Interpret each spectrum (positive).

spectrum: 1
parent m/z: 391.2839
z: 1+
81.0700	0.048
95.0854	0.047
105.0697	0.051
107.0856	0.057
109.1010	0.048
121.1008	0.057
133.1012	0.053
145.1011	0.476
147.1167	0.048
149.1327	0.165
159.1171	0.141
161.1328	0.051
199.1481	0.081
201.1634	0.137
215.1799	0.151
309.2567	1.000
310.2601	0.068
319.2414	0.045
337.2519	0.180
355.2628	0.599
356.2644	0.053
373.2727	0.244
C24H38O4, seen as [M+H]+. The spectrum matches 12-Ketolithocholic acid, CC(CCC(=O)O)C1CCC2C3CCC4CC(O)CCC4(C)C3CC(=O)C12C (MSI level 2). tR 5.4 min.

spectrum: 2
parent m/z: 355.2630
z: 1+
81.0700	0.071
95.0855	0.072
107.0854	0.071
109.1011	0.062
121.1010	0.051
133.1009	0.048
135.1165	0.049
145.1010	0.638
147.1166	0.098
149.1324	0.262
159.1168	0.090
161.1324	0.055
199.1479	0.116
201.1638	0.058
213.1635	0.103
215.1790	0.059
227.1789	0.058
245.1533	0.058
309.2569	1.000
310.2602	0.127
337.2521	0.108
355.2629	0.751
Ion formula C24H35O2+; adduct and structure open. Class: Steroids and steroid derivatives. tR 5.4 min.

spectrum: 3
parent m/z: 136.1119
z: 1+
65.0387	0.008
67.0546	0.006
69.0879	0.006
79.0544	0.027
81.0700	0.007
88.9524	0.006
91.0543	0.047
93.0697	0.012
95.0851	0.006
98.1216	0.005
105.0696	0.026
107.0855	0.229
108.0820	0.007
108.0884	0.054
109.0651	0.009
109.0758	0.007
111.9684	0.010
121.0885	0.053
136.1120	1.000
Assigned ions: 107.0855 C8H11+, 91.0543 C7H7+. Ion formula C9H14N+; adduct and structure open. tR 5.5 min.

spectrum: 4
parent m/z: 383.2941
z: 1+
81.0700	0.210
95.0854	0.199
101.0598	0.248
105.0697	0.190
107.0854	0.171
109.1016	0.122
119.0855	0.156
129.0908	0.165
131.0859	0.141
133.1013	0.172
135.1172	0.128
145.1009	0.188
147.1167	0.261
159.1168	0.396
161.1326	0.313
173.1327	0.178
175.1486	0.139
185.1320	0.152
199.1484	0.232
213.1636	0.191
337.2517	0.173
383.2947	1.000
Assigned ions: 199.1484 C15H19+, 161.1326 C12H17+, 159.1168 C12H15+, 147.1167 C11H15+, 101.0598 C5H9O2+, 81.0700 C6H9+. Ion formula C26H39O2+; adduct and structure open. tR 5.6 min.

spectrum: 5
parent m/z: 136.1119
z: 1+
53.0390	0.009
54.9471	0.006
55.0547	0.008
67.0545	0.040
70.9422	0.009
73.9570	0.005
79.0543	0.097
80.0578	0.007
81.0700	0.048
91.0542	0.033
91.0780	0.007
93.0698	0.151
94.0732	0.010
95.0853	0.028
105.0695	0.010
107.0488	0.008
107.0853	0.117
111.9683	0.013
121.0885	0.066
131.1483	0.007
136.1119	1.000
Ion formula C9H14N+; adduct and structure open. tR 5.7 min.

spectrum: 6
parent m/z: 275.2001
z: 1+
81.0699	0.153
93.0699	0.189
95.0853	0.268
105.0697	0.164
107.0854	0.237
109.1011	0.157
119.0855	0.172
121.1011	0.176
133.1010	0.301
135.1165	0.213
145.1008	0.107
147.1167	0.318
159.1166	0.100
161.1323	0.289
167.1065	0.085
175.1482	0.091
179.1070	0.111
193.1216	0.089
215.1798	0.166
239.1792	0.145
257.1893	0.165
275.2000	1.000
Assigned ions: 161.1323 C12H17+, 147.1167 C11H15+, 135.1165 C10H15+, 133.1010 C10H13+, 107.0854 C8H11+, 95.0853 C7H11+. Ion formula C18H27O2+; adduct and structure open. Class: Fatty Acyls. tR 5.7 min.

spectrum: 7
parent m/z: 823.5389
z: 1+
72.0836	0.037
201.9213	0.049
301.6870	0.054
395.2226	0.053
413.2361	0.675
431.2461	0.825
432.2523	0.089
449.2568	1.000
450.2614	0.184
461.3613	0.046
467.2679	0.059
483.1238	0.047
Unassigned. tR 5.8 min.

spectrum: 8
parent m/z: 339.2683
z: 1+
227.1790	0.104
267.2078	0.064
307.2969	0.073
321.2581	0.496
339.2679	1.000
Ion formula C24H35O+; adduct and structure open. tR 6.1 min.

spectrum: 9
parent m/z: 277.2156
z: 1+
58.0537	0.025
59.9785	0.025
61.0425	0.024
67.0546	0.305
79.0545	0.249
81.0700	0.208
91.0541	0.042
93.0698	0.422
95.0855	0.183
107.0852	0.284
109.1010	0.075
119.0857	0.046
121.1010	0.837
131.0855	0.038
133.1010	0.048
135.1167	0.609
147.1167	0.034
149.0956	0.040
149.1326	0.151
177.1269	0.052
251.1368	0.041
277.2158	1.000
Assigned ions: 135.1167 C10H15+, 121.1010 C9H13+, 93.0698 C7H9+, 67.0546 C5H7+. Ion formula C18H29O2+; adduct and structure open. Class: Fatty Acyls. tR 6.2 min.

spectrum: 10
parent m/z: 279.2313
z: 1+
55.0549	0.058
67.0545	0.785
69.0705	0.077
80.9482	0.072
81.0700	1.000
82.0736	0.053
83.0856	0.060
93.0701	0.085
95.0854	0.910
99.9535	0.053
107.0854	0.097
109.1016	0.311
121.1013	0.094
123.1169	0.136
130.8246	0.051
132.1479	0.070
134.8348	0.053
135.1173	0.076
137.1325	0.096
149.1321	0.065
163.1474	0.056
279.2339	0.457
Main product ions: 109.1016 C8H13+, 95.0854 C7H11+, 81.0700 C6H9+, 67.0545 C5H7+. Ion formula C18H31O2+; adduct and structure open. Class: Fatty Acyls. tR 6.4 min.

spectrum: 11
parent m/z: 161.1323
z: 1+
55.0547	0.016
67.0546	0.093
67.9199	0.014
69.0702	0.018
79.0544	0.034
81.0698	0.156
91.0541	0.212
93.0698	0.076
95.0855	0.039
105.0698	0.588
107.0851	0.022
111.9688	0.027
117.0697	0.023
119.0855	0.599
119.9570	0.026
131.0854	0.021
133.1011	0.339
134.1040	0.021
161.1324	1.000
Ion formula C12H17+; adduct and structure open. tR 6.4 min.

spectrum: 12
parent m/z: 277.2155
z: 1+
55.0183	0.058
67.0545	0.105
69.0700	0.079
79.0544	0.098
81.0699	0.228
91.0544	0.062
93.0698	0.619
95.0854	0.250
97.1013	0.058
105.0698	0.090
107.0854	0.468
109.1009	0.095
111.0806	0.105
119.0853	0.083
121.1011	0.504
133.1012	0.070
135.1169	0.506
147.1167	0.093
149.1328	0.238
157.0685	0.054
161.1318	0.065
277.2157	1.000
Ion formula C18H29O2+; adduct and structure open. Class: Fatty Acyls. tR 6.4 min.

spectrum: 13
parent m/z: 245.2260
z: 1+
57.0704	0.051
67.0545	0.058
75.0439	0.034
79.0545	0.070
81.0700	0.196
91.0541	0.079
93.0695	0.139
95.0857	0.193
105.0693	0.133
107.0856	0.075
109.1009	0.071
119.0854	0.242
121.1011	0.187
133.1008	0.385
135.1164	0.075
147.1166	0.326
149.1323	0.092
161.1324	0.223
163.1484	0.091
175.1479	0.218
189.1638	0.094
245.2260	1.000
Ion formula C18H29+; adduct and structure open. tR 6.6 min.

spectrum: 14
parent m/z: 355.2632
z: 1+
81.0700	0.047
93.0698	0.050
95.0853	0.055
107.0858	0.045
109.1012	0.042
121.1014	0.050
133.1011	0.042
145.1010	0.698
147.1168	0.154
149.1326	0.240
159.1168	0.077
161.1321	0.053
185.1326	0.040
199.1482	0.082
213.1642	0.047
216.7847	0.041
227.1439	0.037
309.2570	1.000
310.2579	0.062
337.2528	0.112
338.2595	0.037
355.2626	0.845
Ion formula C24H35O2+; adduct and structure open. tR 6.7 min.

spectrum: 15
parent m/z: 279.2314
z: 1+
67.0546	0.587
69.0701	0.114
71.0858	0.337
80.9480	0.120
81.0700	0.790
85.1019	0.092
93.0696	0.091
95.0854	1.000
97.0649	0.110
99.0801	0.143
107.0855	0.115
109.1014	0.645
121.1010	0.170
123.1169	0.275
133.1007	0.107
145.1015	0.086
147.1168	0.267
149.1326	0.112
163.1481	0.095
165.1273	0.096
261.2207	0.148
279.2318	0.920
Ion formula C18H31O2+; adduct and structure open. Class: Fatty Acyls. tR 6.8 min.

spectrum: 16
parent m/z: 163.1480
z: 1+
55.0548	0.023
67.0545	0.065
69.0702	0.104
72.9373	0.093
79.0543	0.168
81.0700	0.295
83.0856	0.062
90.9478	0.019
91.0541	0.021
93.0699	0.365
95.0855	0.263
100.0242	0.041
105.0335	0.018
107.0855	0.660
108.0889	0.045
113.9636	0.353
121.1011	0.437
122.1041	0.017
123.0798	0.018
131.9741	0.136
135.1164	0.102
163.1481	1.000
Ion formula C12H19+; adduct and structure open. Possibly formed in the source. tR 6.9 min.

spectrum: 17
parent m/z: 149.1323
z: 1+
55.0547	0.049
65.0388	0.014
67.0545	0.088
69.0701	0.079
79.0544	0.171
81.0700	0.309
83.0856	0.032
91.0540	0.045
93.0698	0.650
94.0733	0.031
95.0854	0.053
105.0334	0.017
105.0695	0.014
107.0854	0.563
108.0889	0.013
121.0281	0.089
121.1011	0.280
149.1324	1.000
Ion formula C11H17+; adduct and structure open. Possibly formed in the source. tR 6.9 min.

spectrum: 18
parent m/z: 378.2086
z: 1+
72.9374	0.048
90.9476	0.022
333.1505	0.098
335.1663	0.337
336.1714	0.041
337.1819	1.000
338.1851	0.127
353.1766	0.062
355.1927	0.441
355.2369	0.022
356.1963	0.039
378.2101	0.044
Unassigned. tR 7.0 min.

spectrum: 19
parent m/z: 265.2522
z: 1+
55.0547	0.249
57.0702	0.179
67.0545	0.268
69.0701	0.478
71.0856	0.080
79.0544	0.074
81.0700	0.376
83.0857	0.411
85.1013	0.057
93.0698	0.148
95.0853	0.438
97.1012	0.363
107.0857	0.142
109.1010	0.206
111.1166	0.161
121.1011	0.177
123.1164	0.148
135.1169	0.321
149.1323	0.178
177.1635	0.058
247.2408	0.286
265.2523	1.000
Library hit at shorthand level: FA 18:1 | C18H34O2 | [M+H-H2O]+. tR 7.0 min.

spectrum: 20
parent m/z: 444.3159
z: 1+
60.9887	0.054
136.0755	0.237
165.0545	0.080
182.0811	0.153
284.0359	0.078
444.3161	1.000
No confident match or formula. tR 7.1 min.

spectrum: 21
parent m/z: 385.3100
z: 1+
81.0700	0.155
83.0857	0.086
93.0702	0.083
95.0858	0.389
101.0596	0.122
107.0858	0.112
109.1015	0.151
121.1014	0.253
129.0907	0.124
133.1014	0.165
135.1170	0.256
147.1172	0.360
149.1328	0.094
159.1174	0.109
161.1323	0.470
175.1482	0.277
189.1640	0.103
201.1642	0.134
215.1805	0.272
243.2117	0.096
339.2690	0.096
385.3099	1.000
Fragments: 161.1323 C12H17+, 95.0858 C7H11+. Ion formula C26H41O2+; adduct and structure open. tR 7.3 min.

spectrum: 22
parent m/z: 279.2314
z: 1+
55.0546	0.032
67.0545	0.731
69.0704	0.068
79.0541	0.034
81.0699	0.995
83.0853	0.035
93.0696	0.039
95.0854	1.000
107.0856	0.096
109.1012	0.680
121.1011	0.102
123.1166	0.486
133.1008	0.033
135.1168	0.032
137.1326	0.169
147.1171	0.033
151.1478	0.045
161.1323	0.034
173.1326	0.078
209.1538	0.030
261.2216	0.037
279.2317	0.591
Main product ions: 95.0854 C7H11+, 81.0699 C6H9+, 67.0545 C5H7+. Ion formula C18H31O2+; adduct and structure open. tR 7.4 min.

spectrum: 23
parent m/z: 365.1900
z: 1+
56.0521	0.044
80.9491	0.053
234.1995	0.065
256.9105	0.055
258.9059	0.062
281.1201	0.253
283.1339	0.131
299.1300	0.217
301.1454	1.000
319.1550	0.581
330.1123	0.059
No confident match or formula. tR 7.5 min.

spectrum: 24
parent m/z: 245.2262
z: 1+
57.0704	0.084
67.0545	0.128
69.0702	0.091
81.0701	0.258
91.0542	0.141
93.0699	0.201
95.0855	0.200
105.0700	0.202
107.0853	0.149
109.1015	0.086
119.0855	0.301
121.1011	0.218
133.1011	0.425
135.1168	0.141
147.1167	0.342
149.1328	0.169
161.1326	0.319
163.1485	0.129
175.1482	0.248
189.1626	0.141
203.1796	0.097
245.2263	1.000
Main product ions: 147.1167 C11H15+, 133.1011 C10H13+. Ion formula C18H29+; adduct and structure open. tR 7.9 min.

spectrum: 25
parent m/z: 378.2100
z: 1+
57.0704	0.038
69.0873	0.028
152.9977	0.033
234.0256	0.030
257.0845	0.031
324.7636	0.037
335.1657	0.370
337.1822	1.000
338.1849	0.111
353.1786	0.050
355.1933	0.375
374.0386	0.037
Not annotated. tR 8.3 min.

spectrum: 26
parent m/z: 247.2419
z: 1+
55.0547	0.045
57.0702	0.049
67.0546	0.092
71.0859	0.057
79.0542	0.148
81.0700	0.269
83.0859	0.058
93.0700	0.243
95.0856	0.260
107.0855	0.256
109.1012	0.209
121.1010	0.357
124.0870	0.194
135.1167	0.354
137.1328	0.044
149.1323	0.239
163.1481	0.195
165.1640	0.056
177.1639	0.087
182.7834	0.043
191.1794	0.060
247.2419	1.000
Ion formula C18H31+; adduct and structure open. tR 8.3 min.

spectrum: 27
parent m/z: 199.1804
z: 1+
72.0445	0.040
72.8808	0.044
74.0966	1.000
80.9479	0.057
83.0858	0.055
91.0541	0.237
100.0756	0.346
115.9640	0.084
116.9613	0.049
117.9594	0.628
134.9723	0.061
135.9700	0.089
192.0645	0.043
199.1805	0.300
Likely formula C11H22N2O ([M+H]+, ion C11H23N2O+). Class: Organic carbonic acids and derivatives. tR 8.4 min.
Chance of each structure for C11H22N2O [M+H]+: 3-cyclohexyl-1,1-diethylurea, CCN(CC)C(=O)NC1CCCCC1 0.38; not listed 0.62

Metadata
Source: Rattus norvegicus
Mass spectrometer: Q Exactive
Setting: site NY
Extract: 50% MeOH
Method: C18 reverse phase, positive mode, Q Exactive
Material: cecum
Study: CMI - SEED - Cecum Metabolomics
Accession: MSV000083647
